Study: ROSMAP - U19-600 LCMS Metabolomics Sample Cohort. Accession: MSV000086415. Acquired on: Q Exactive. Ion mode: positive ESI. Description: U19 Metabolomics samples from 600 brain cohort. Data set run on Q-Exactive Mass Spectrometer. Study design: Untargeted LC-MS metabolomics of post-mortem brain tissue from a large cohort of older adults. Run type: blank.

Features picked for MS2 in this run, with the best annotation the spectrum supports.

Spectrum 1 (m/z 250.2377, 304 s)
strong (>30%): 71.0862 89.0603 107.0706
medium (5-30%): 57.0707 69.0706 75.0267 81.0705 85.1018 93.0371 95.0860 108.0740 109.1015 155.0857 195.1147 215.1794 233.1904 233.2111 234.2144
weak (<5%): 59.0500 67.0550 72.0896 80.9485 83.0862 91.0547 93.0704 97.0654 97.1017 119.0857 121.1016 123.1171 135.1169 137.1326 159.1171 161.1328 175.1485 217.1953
Ion C13H32NO3+, likely [M+NH4]+ of C13H28O3; structure open. Class: Organooxygen compounds. Estimated probability 0.95.
Peaks:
- 233.2111 C13H29O3+ (NH3 lost)
- 137.1326 C10H17+
- 135.1169 C10H15+
- 123.1171 C9H15+
- 109.1015 C8H13+
- 107.0706 C4H11O3+
- 97.1017 C7H13+
- 95.0860 C7H11+
- 93.0704 C7H9+
- 85.1018 C6H13+
- 83.0862 C6H11+
- 81.0705 C6H9+
- 71.0862 C5H11+
- 69.0706 C5H9+
- 67.0550 C5H7+
- 59.0500 C3H7O+
- 57.0707 C4H9+
Ranked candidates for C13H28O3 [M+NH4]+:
- 2-(2-nonoxyethoxy)ethanol, CCCCCCCCCOCCOCCO, p=41%
- 2-[2-(7-methyloctoxy)ethoxy]ethanol, CC(C)CCCCCCOCCOCCO, p=9%
- 2-[2-(6-methyloctoxy)ethoxy]ethanol, CCC(C)CCCCCOCCOCCO, p=4%
- none of these, p=46%

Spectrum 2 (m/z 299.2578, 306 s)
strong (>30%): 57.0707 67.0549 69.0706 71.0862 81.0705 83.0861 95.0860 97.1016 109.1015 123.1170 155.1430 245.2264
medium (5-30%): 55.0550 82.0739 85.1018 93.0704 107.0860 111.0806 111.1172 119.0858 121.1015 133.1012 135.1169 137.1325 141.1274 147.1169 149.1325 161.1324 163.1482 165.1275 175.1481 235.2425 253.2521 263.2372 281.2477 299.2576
Ion C18H35O3+, likely [M+H]+ of C18H34O3; structure open. Class: Fatty Acyls. Estimated probability 0.84.
Peaks:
- 299.2576 precursor
- 281.2477 C18H33O2+ (H2O lost)
- 263.2372 C18H31O+ (2 H2O lost)
- 245.2264 C18H29+ (3 H2O lost)
- 235.2425 C17H31+ (CH2O2 + H2O lost)
- 163.1482 C12H19+
- 161.1324 C12H17+
- 155.1430 C10H19O+
- 149.1325 C11H17+
- 147.1169 C11H15+
- 141.1274 C9H17O+
- 137.1325 C10H17+
- 135.1169 C10H15+
- 133.1012 C10H13+
- 123.1170 C9H15+
- 119.0858 C9H11+
- 111.1172 C8H15+
- 111.0806 C7H11O+
- 109.1015 C8H13+
- 107.0860 C8H11+
- 97.1016 C7H13+
- 95.0860 C7H11+
- 93.0704 C7H9+
- 85.1018 C6H13+
- 83.0861 C6H11+
- 81.0705 C6H9+
- 71.0862 C5H11+
- 69.0706 C5H9+
- 67.0549 C5H7+
- 57.0707 C4H9+
- 55.0550 C4H7+
Ranked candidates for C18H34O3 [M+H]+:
- 9-Oxooctadecanoic acid, CCCCCCCCCC(=O)CCCCCCCC(=O)O, p=46%
- 10-Oxooctadecanoic acid, CCCCCCCCC(=O)CCCCCCCCC(=O)O, p=5%
- FA 18:1+1O, CCCCCCCCC1OC1CCCCCCCC(=O)O, p=4%
- none of these, p=45%

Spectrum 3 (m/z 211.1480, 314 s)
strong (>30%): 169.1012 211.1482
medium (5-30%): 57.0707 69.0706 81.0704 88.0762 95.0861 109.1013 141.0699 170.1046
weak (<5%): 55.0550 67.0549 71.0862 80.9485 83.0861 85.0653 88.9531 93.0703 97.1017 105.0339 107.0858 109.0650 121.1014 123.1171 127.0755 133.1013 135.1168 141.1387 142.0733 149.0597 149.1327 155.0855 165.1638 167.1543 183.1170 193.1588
Composition C16H19+; not identified further. Estimated probability 0.96.
Peaks:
- 211.1482 precursor
- 183.1170 C14H15+ (C2H4 lost)
- 169.1012 C13H13+ (C3H6 lost)
- 155.0855 C12H11+ (C4H8 lost)
- 141.0699 C11H9+ (C5H10 lost)
- 135.1168 C10H15+ (C6H4 lost)
- 133.1013 C10H13+ (C6H6 lost)
- 123.1171 C9H15+ (C7H4 lost)
- 109.1013 C8H13+
- 107.0858 C8H11+
- 97.1017 C7H13+
- 95.0861 C7H11+
- 93.0703 C7H9+
- 83.0861 C6H11+
- 81.0704 C6H9+
- 71.0862 C5H11+
- 69.0706 C5H9+
- 67.0549 C5H7+
- 57.0707 C4H9+
- 55.0550 C4H7+

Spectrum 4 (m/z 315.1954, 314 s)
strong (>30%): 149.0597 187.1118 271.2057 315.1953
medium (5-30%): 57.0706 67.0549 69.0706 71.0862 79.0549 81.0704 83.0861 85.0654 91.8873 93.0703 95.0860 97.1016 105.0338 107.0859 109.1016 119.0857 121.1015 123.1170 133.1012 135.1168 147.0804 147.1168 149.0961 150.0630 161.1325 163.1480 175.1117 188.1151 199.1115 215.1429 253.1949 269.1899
Composition C20H27O3+; not identified further. Estimated probability 1.00.
Peaks:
- 315.1953 precursor
- 271.2057 C19H27O+ (CO2 lost)
- 269.1899 C19H25O+ (CH2O2 lost)
- 253.1949 C19H25+ (CH2O3 lost)
- 215.1429 C15H19O+
- 199.1115 C14H15O+
- 187.1118 C13H15O+
- 175.1117 C12H15O+
- 163.1480 C12H19+
- 161.1325 C12H17+
- 149.0961 C10H13O+
- 149.0597 C9H9O2+
- 147.1168 C11H15+
- 147.0804 C10H11O+
- 135.1168 C10H15+
- 133.1012 C10H13+
- 123.1170 C9H15+
- 119.0857 C9H11+
- 109.1016 C8H13+
- 107.0859 C8H11+
- 105.0338 C7H5O+
- 97.1016 C7H13+
- 95.0860 C7H11+
- 93.0703 C7H9+
- 85.0654 C5H9O+
- 83.0861 C6H11+
- 81.0704 C6H9+
- 79.0549 C6H7+
- 71.0862 C5H11+
- 69.0706 C5H9+
- 67.0549 C5H7+
- 57.0706 C4H9+

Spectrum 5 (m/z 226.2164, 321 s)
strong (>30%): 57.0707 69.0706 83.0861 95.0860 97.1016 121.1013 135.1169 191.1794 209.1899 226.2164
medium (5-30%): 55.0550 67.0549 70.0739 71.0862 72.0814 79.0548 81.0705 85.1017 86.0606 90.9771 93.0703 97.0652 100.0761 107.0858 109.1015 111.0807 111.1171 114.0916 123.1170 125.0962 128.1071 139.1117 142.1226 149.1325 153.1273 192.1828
Composition C14H28NO+; not identified further. Class: Fatty Acyls. Estimated probability 1.00.
Peaks:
- 226.2164 precursor
- 209.1899 C14H25O+ (NH3 lost)
- 191.1794 C14H23+ (H2O + NH3 lost)
- 153.1273 C10H17O+ (C4H11N lost)
- 149.1325 C11H17+ (C3H11NO lost)
- 142.1226 C8H16NO+ (C6H12 lost)
- 139.1117 C9H15O+ (C5H13N lost)
- 128.1071 C7H14NO+ (C7H14 lost)
- 125.0962 C8H13O+
- 123.1170 C9H15+
- 114.0916 C6H12NO+
- 111.1171 C8H15+
- 111.0807 C7H11O+
- 109.1015 C8H13+
- 107.0858 C8H11+
- 100.0761 C5H10NO+
- 97.1016 C7H13+
- 97.0652 C6H9O+
- 95.0860 C7H11+
- 93.0703 C7H9+
- 86.0606 C4H8NO+
- 85.1017 C6H13+
- 83.0861 C6H11+
- 81.0705 C6H9+
- 79.0548 C6H7+
- 72.0814 C4H10N+
- 71.0862 C5H11+
- 69.0706 C5H9+
- 67.0549 C5H7+
- 57.0707 C4H9+
- 55.0550 C4H7+

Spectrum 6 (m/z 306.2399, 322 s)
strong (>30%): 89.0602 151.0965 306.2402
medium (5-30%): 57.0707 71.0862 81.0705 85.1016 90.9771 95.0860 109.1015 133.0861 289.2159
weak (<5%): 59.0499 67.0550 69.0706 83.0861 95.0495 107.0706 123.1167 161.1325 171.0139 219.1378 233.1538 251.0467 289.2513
Composition C17H33NNaO2+; not identified further. This ion alone may not settle the call. Estimated probability 0.96.
Peaks:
- 306.2402 precursor
- 109.1015 C8H13+
- 95.0860 C7H11+
- 95.0495 C6H7O+
- 85.1016 C6H13+
- 81.0705 C6H9+
- 71.0862 C5H11+
- 69.0706 C5H9+
- 59.0499 C3H7O+
- 57.0707 C4H9+

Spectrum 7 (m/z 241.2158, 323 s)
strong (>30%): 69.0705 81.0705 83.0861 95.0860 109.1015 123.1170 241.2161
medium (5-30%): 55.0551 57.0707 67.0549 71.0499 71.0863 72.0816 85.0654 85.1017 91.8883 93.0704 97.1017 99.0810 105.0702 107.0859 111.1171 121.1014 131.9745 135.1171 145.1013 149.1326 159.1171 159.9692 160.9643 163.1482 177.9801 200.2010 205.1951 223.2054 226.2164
Composition C15H29O2+; not identified further. Estimated probability 0.99.
Peaks:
- 241.2161 precursor
- 223.2054 C15H27O+ (H2O lost)
- 205.1951 C15H25+ (2 H2O lost)
- 163.1482 C12H19+ (C3H10O2 lost)
- 123.1170 C9H15+
- 111.1171 C8H15+
- 109.1015 C8H13+
- 107.0859 C8H11+
- 105.0702 C8H9+
- 99.0810 C6H11O+
- 97.1017 C7H13+
- 95.0860 C7H11+
- 93.0704 C7H9+
- 85.1017 C6H13+
- 85.0654 C5H9O+
- 83.0861 C6H11+
- 81.0705 C6H9+
- 71.0863 C5H11+
- 71.0499 C4H7O+
- 69.0705 C5H9+
- 67.0549 C5H7+
- 57.0707 C4H9+
- 55.0551 C4H7+

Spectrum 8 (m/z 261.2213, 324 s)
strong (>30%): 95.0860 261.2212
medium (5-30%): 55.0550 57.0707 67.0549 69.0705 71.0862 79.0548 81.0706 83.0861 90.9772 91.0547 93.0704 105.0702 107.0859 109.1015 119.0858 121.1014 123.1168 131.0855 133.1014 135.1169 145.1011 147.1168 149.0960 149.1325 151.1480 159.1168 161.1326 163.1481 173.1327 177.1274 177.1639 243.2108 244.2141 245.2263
Composition C18H29O+; not identified further. Class: Fatty Acyls. Estimated probability 1.00.
Peaks:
- 261.2212 precursor
- 243.2108 C18H27+ (H2O lost)
- 177.1639 C13H21+ (C5H8O lost)
- 177.1274 C12H17O+ (C6H12 lost)
- 173.1327 C13H17+ (C5H12O lost)
- 163.1481 C12H19+ (C6H10O lost)
- 161.1326 C12H17+
- 159.1168 C12H15+
- 151.1480 C11H19+
- 149.1325 C11H17+
- 149.0960 C10H13O+
- 147.1168 C11H15+
- 145.1011 C11H13+
- 135.1169 C10H15+
- 133.1014 C10H13+
- 131.0855 C10H11+
- 123.1168 C9H15+
- 119.0858 C9H11+
- 109.1015 C8H13+
- 107.0859 C8H11+
- 105.0702 C8H9+
- 95.0860 C7H11+
- 93.0704 C7H9+
- 91.0547 C7H7+
- 83.0861 C6H11+
- 81.0706 C6H9+
- 79.0548 C6H7+
- 71.0862 C5H11+
- 69.0705 C5H9+
- 67.0549 C5H7+
- 57.0707 C4H9+
- 55.0550 C4H7+

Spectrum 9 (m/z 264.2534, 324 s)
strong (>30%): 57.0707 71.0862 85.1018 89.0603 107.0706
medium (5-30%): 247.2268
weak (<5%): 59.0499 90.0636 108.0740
Ion C14H34NO3+, likely [M+NH4]+ of C14H30O3; structure open. Estimated probability 0.98.
Peaks:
- 247.2268 C14H31O3+ (NH3 lost)
- 107.0706 C4H11O3+
- 85.1018 C6H13+
- 71.0862 C5H11+
- 57.0707 C4H9+
Ranked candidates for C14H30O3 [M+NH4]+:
- 2-(2-decoxyethoxy)ethanol, CCCCCCCCCCOCCOCCO, p=24%
- 2-[2-(8-methylnonoxy)ethoxy]ethanol, CC(C)CCCCCCCOCCOCCO, p=8%
- 2-[2-(7-methylnonoxy)ethoxy]ethanol, CCC(C)CCCCCCOCCOCCO, p=4%
- none of these, p=64%

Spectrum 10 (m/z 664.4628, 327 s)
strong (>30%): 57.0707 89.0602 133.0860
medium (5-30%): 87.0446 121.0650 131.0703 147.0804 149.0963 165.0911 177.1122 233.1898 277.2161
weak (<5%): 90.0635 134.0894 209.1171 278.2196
Ion C34H66NO11+, likely [M+NH4]+ of C34H62O11; structure open. Estimated probability 0.99.
Peaks:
- 277.2161 C18H29O2+
- 233.1898 C16H25O+
- 177.1122 C8H17O4+
- 165.0911 C10H13O2+
- 149.0963 C10H13O+
- 147.0804 C10H11O+
- 133.0860 C6H13O3+
- 131.0703 C6H11O3+
- 121.0650 C8H9O+
- 89.0602 C4H9O2+
- 87.0446 C4H7O2+
- 57.0707 C4H9+
Ranked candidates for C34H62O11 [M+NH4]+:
- Oxtoxynol-10, CC(C)(C)CC(C)(C)c1ccc(OCCOCCOCCOCCOCCOCCOCCOCCOCCOCCO)cc1, p=48%
- CCCCCCCCc1ccc(OCCOCCOCCOCCOCCOCCOCCOCCOCCOCCO)cc1, p=10%
- none of these, p=42%

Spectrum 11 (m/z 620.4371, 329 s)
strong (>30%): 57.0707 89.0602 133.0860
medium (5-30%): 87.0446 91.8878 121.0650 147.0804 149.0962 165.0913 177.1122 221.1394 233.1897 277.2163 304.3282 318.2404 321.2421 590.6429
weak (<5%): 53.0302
Ion C32H62NO10+, likely [M+NH4]+ of C32H58O10; structure open. Estimated probability 0.97.
Peaks:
- 277.2163 C18H29O2+
- 221.1394 C10H21O5+
- 177.1122 C8H17O4+
- 165.0913 C10H13O2+
- 149.0962 C10H13O+
- 147.0804 C10H11O+
- 133.0860 C6H13O3+
- 121.0650 C8H9O+
- 89.0602 C4H9O2+
- 87.0446 C4H7O2+
- 57.0707 C4H9+
Ranked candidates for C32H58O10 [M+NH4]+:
- Igepal CA, CC(C)(C)CC(C)(C)c1ccc(OCCOCCOCCOCCOCCOCCOCCOCCOCCO)cc1, p=48%
- CCCCCCCCc1ccc(OCCOCCOCCOCCOCCOCCOCCOCCOCCO)cc1, p=10%
- none of these, p=42%

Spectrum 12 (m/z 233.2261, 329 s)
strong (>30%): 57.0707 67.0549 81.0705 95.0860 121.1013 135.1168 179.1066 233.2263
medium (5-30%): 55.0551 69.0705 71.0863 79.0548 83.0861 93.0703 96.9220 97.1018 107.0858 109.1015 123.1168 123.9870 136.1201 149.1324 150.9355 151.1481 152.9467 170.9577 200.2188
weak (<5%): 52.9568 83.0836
Composition C17H29+; not identified further. Estimated probability 1.00.
Peaks:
- 233.2263 precursor
- 151.1481 C11H19+ (C6H10 lost)
- 149.1324 C11H17+ (C6H12 lost)
- 135.1168 C10H15+ (C7H14 lost)
- 123.1168 C9H15+
- 109.1015 C8H13+
- 107.0858 C8H11+
- 97.1018 C7H13+
- 95.0860 C7H11+
- 93.0703 C7H9+
- 83.0861 C6H11+
- 81.0705 C6H9+
- 79.0548 C6H7+
- 71.0863 C5H11+
- 69.0705 C5H9+
- 67.0549 C5H7+
- 57.0707 C4H9+
- 55.0551 C4H7+
Ranked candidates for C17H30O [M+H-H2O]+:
- heptadeca-7,9,12-trien-6-ol, CCCCC=CCC=CC=CC(O)CCCCC, p=11%
- C=CCCCCCC(O)C=CC=CCCCCC (in silico), p=4%
- none of these, p=85%

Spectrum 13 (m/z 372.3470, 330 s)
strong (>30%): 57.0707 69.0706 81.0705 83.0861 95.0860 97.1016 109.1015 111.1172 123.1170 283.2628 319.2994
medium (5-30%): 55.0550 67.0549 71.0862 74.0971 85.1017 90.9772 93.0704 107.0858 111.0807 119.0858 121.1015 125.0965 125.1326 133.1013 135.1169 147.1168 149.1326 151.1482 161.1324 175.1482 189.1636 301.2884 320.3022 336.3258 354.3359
Composition C22H46NO3+; not identified further. Estimated probability 0.99.
Peaks:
- 189.1636 C14H21+
- 175.1482 C13H19+
- 161.1324 C12H17+
- 151.1482 C11H19+
- 149.1326 C11H17+
- 147.1168 C11H15+
- 135.1169 C10H15+
- 133.1013 C10H13+
- 125.1326 C9H17+
- 125.0965 C8H13O+
- 123.1170 C9H15+
- 119.0858 C9H11+
- 111.1172 C8H15+
- 111.0807 C7H11O+
- 109.1015 C8H13+
- 107.0858 C8H11+
- 97.1016 C7H13+
- 95.0860 C7H11+
- 93.0704 C7H9+
- 85.1017 C6H13+
- 83.0861 C6H11+
- 81.0705 C6H9+
- 71.0862 C5H11+
- 69.0706 C5H9+
- 67.0549 C5H7+
- 57.0707 C4H9+
- 55.0550 C4H7+

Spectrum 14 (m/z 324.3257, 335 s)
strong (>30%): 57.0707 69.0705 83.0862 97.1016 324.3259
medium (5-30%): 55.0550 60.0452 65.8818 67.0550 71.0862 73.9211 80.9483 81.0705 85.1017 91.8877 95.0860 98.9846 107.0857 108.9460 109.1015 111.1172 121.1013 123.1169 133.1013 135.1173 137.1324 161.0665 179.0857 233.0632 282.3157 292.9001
Composition C21H42NO+; not identified further. Estimated probability 0.93.
Peaks:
- 324.3259 precursor
- 282.3157 C19H40N+ (C2H2O lost)
- 137.1324 C10H17+
- 135.1173 C10H15+
- 133.1013 C10H13+
- 123.1169 C9H15+
- 111.1172 C8H15+
- 109.1015 C8H13+
- 107.0857 C8H11+
- 97.1016 C7H13+
- 95.0860 C7H11+
- 85.1017 C6H13+
- 83.0862 C6H11+
- 81.0705 C6H9+
- 71.0862 C5H11+
- 69.0705 C5H9+
- 67.0550 C5H7+
- 60.0452 C2H6NO+
- 57.0707 C4H9+
- 55.0550 C4H7+

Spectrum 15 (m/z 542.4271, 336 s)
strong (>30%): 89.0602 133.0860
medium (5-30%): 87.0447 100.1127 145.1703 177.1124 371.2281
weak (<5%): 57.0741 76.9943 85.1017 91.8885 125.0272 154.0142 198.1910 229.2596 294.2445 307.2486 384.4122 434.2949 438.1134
Ion C27H60NO9+, likely [M+NH4]+ of C27H56O9; structure open. Class: Organooxygen compounds. Estimated probability 0.95.
Peaks:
- 371.2281 C16H35O9+
- 307.2486 C16H35O5+
- 294.2445 C18H32NO2+
- 177.1124 C8H17O4+
- 133.0860 C6H13O3+
- 89.0602 C4H9O2+
- 87.0447 C4H7O2+
Ranked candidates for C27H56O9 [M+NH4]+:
- CCCCCCCCCCCOCCOCCOCCOCCOCCOCCOCCOCCO, p=18%
- CCCCCCCCCC(C)OCCOCCOCCOCCOCCOCCOCCOCCO (in silico), p=10%
- CCCCCCCCC(CC)OCCOCCOCCOCCOCCOCCOCCOCCO (in silico), p=4%
- none of these, p=68%

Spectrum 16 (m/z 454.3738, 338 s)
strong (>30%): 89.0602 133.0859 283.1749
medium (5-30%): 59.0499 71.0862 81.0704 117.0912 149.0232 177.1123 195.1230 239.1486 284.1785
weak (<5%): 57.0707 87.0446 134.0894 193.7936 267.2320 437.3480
Ion C23H52NO7+, likely [M+NH4]+ of C23H48O7; structure open. Estimated probability 0.94.
Peaks:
- 437.3480 C23H49O7+ (NH3 lost)
- 195.1230 C8H19O5+
- 177.1123 C8H17O4+
- 133.0859 C6H13O3+
- 117.0912 C6H13O2+
- 89.0602 C4H9O2+
- 81.0704 C6H9+
- 71.0862 C5H11+
- 59.0499 C3H7O+
- 57.0707 C4H9+
Ranked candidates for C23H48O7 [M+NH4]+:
- CCCCCCCCCCCOCCOCCOCCOCCOCCOCCO, p=13%
- CCCCCCCCCC(C)OCCOCCOCCOCCOCCOCCO (in silico), p=11%
- CCCCCCC(CCCC)OCCOCCOCCOCCOCCOCCO, p=3%
- CCCCCCCCC(CC)OCCOCCOCCOCCOCCOCCO (in silico), p=3%
- none of these, p=70%

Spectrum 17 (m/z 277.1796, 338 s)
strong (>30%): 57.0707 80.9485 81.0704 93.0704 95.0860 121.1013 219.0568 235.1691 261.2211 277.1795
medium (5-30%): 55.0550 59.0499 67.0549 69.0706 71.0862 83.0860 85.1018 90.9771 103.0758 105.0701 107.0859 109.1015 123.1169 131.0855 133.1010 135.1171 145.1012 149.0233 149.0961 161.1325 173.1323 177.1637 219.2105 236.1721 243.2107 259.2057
Composition C17H25O3+; not identified further. Estimated probability 0.92.
Peaks:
- 277.1795 precursor
- 235.1691 C15H23O2+ (C2H2O lost)
- 177.1637 C13H21+
- 173.1323 C13H17+
- 161.1325 C12H17+
- 149.0961 C10H13O+
- 149.0233 C8H5O3+
- 145.1012 C11H13+
- 135.1171 C10H15+
- 133.1010 C10H13+
- 131.0855 C10H11+
- 123.1169 C9H15+
- 109.1015 C8H13+
- 107.0859 C8H11+
- 105.0701 C8H9+
- 103.0758 C5H11O2+
- 95.0860 C7H11+
- 93.0704 C7H9+
- 85.1018 C6H13+
- 83.0860 C6H11+
- 81.0704 C6H9+
- 71.0862 C5H11+
- 69.0706 C5H9+
- 67.0549 C5H7+
- 59.0499 C3H7O+
- 57.0707 C4H9+
- 55.0550 C4H7+

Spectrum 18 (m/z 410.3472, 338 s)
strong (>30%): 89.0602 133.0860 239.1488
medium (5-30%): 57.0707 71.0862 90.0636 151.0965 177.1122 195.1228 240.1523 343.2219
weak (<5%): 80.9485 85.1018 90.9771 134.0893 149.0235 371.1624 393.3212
Ion C21H48NO6+, likely [M+NH4]+ of C21H44O6; structure open. Class: Organooxygen compounds. Estimated probability 0.97.
Peaks:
- 239.1488 C10H23O6+
- 195.1228 C8H19O5+
- 151.0965 C6H15O4+
- 85.1018 C6H13+
- 71.0862 C5H11+
- 57.0707 C4H9+
Ranked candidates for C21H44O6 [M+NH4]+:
- 2-[2-[2-[2-(2-undecoxyethoxy)ethoxy]ethoxy]ethoxy]ethanol, CCCCCCCCCCCOCCOCCOCCOCCOCCO, p=43%
- CCCCCCCCCC(C)OCCOCCOCCOCCOCCO, p=19%
- CCCCCCCCC(CC)OCCOCCOCCOCCOCCO, p=6%
- none of these, p=32%
